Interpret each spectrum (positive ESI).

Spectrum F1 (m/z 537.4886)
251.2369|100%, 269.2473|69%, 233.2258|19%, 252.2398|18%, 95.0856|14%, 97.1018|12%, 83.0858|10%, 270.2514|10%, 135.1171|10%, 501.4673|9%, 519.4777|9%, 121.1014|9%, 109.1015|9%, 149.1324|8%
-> Ion formula C34H65O4+; adduct and structure open. Class: Fatty Acyls. It comes off at 14.6 min.

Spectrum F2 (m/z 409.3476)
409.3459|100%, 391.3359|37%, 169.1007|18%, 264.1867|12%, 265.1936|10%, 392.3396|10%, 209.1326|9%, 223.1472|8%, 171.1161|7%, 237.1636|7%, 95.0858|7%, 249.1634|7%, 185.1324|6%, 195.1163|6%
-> Ion formula C29H45O+; adduct and structure open. Class: Steroids and steroid derivatives. It comes off at 14.4 min.

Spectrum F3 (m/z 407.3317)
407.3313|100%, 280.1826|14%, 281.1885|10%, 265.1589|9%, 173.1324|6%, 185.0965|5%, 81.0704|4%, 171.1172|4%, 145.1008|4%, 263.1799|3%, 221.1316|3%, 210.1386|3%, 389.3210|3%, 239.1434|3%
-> Ion formula probably C29H43O+. It comes off at 14.7 min.

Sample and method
Organism: Corallistidae (sponge)
Sample metadata: material: frozen sponge tissue; method: C18 reversed phase, positive ESI, Bruker ImpactII Qq-TOF; extract: dichloromethane-methanol (1:1); setting: Solomon Islands
Study: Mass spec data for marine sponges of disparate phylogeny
